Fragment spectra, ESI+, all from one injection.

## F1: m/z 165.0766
strong (>30%): 125.082
medium (5-30%): 124.087
weak (<5%): 83.025 [C3H3N2O+ loss of C4H6N2] 54.035 [C3H4N+] 122.072 81.045
Annotation: Ion formula probably C7H9N4O+. May be an in-source fragment. (p = 0.63). Retention time: 12.3 min.

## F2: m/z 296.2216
strong (>30%): 114.128 [C7H16N+] 296.222 [C17H30NO3+ precursor]
medium (5-30%): 177.091 72.082 [C4H10N+] 115.131 250.939 232.928
weak (<5%): 84.961 278.216 158.930
Annotation: Likely formula C17H29NO3 ([M+H]+, ion C17H30NO3+). Class: Benzene and substituted derivatives. (p = 0.95). Retention time: 3.8 min.

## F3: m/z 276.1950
strong (>30%): 114.130 [C7H16N+]
medium (5-30%): 72.082 [C4H10N+] 115.133 175.078
weak (<5%): 147.083
Annotation: Composition C17H26NO2+; not identified further. (p = 0.95). Retention time: 6.3 min.
Chance of each structure for C17H25NO2 [M+H]+: 5-MeO-DiBF, COc1ccc2occ(CCN(C(C)C)C(C)C)c2c1 (0.10); something else (0.90)

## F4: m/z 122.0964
strong (>30%): 122.097 [C8H12N+ precursor]
weak (<5%): 79.056 [C6H7+ loss of C2H5N] 83.062 107.074
Annotation: Likely formula C8H11N ([M+H]+, ion C8H12N+). (p = 0.98). Retention time: 11.9 min.
Chance of each structure for C8H11N [M+H]+: 3,5-Xylidine, Cc1cc(C)cc(N)c1 (0.25); 2,4,6-Trimethylpyridine, Cc1cc(C)nc(C)c1 (0.13); 2,5-Xylidine, Cc1ccc(C)c(N)c1 (0.10); something else (0.52)

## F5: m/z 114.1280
strong (>30%): 72.082 [C4H10N+ loss of C3H6] 114.128 [C7H16N+ precursor] 74.097 [C4H12N+ loss of C3H4] 71.030
medium (5-30%): 80.035 96.082 73.086 69.046 69.071 [C5H9+ loss of C2H7N]
weak (<5%): 79.056
Annotation: Likely formula C7H15N ([M+H]+, ion C7H16N+). (p = 0.96). Retention time: 6.2 min.

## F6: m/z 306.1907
strong (>30%): 83.086 [C6H11+] 73.066 [C4H9O+] 55.055 [C4H7+]
medium (5-30%): 289.167 [C14H25O6+ loss of NH3] 101.097 [C6H13O+] 98.986 277.921 145.124 [C8H17O2+] 57.071 [C4H9+] 128.029
Annotation: Ion formula probably C14H28NO6+. (p = 0.62). Retention time: 11.5 min.

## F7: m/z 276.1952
strong (>30%): 114.128 [C7H16N+]
medium (5-30%): 72.081 [C4H10N+] 276.196 [C17H26NO2+ precursor] 115.131 175.075 [C11H11O2+]
weak (<5%): 147.082
Annotation: Composition C17H26NO2+; not identified further. (p = 0.95). Retention time: 6.8 min.
Chance of each structure for C17H25NO2 [M+H]+: 5-MeO-DiBF, COc1ccc2occ(CCN(C(C)C)C(C)C)c2c1 (0.10); something else (0.90)

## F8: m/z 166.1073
strong (>30%): 125.082 [C5H9N4+ loss of C2H3N]
medium (5-30%): 124.087 [C6H10N3+ loss of CH2N2]
weak (<5%): 83.025 126.086
Annotation: Composition C7H12N5+; not identified further. (p = 1.00). Retention time: 12.2 min.

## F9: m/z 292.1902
strong (>30%): 190.086 [C11H12NO2+] 114.128 [C7H16N+] 274.180 [C17H24NO2+ loss of H2O] 232.133 [C14H18NO2+ loss of C3H8O] 292.191 [C17H26NO3+ precursor] 123.044 [C7H7O2+]
medium (5-30%): 72.082 [C4H10N+] 189.091 [C12H13O2+] 275.183 191.092
Annotation: Likely formula C17H25NO3 ([M+H]+, ion C17H26NO3+). (p = 0.85). Retention time: 5.3 min.

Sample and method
Organism listed for the study: Law enforcement seizures, Powder
Study design: Forty-two seized new psychoactive substance powders were dissolved in methanol and analysed by LC-HRMS to test spectrum-based screening against a crowd-sourced consensus fragment library. Each sample is a different compound, so there are no experimental groups to compare.
Material: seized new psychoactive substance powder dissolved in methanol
Extract: methanol
Study: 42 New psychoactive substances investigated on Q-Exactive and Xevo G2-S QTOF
